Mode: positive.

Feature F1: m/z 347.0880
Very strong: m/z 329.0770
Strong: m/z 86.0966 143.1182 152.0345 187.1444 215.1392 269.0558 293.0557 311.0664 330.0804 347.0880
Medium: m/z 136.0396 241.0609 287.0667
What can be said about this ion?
Likely formula C16H14N2O7 ([M+H]+, ion C16H15N2O7+). Estimated probability 0.96. RT 2.6 min.
Peaks:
- 347.0880 = precursor
- 329.0770 = C16H13N2O6+ (loss of H2O)
- 311.0664 = C16H11N2O5+ (loss of 2 H2O)
- 293.0557 = C16H9N2O4+ (loss of 3 H2O)
- 287.0667 = C14H11N2O5+ (loss of C2H4O2)
- 269.0558 = C14H9N2O4+ (loss of C2H6O3)
- 241.0609 = C13H9N2O3+
- 152.0345 = C7H6NO3+
- 136.0396 = C7H6NO2+

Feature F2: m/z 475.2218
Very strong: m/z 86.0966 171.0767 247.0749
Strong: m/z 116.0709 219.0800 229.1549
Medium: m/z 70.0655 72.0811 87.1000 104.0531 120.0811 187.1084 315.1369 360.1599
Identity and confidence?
Likely formula C20H34N4O7S ([M+H]+, ion C20H35N4O7S+). Estimated probability 0.94. RT 2.7 min.
Candidates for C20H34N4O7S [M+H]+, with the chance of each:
- CCC(C)C(NC(=O)C(CCSC)NC(=O)C(N)CC(=O)O)C(=O)N1CCCC1C(=O)O (in silico) 0.07
- CSCCC(NC(=O)C(N)CC(=O)O)C(=O)NC(CC(C)C)C(=O)N1CCCC1C(=O)O (in silico) 0.05
- something else 0.88
Peaks:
- 360.1599 = C15H26N3O5S+
- 315.1369 = C14H23N2O4S+
- 229.1549 = C11H21N2O3+
- 187.1084 = C8H15N2O3+
- 171.0767 = C7H11N2O3+
- 120.0811 = C8H10N+
- 116.0709 = C5H10NO2+
- 104.0531 = C4H10NS+
- 86.0966 = C5H12N+
- 72.0811 = C4H10N+
- 70.0655 = C4H8N+

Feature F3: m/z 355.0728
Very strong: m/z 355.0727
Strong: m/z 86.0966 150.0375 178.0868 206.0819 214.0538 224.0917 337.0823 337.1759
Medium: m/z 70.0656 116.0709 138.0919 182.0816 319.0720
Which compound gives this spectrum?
Likely formula C16H16N2O4S ([M+Na]+, ion C16H16N2NaO4S+). Likely class: Thioethers. Another ion of the same compound would help confirm this. Estimated probability 0.93. RT 2.7 min.
Peaks:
- 355.0727 = precursor
- 224.0917 = C11H14NO4+
- 214.0538 = C9H12NO3S+
- 206.0819 = C11H12NO3+
- 182.0816 = C9H12NO3+
- 178.0868 = C10H12NO2+
- 150.0375 = C8H8NS+
- 138.0919 = C8H12NO+
- 116.0709 = C5H10NO2+
- 70.0656 = C4H8N+

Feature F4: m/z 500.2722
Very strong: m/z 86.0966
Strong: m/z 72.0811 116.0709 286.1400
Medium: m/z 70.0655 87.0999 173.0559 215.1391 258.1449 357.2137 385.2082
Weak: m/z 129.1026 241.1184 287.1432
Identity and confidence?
Likely formula C22H37N5O8 ([M+H]+, ion C22H38N5O8+). Estimated probability 0.93. RT 2.6 min.
Peaks:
- 385.2082 = C17H29N4O6+
- 357.2137 = C16H29N4O5+
- 286.1400 = C12H20N3O5+
- 258.1449 = C11H20N3O4+
- 215.1391 = C10H19N2O3+
- 173.0559 = C6H9N2O4+
- 116.0709 = C5H10NO2+
- 86.0966 = C5H12N+
- 72.0811 = C4H10N+
- 70.0655 = C4H8N+

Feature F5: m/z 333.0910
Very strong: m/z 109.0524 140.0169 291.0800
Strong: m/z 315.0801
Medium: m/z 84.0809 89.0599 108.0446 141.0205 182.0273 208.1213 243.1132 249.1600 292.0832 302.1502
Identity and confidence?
Ion formula C16H17N2O4S+; adduct and structure open. Estimated probability 1.00. RT 2.7 min.
Peaks:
- 315.0801 = C16H15N2O3S+ (loss of H2O)
- 291.0800 = C14H15N2O3S+ (loss of C2H2O)
- 243.1132 = C14H15N2O2+ (loss of C2H2O2S)
- 182.0273 = C8H8NO2S+
- 140.0169 = C6H6NOS+
- 109.0524 = C6H7NO+•
- 108.0446 = C6H6NO+
- 84.0809 = C5H10N+

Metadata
Species: Homo sapiens
MS platform: Q Exactive
Preparation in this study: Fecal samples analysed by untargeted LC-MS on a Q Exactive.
Clinical group: inflammatory bowel disease
Material: feces
Project: IBD Stool Samples Metabolomics
Tags: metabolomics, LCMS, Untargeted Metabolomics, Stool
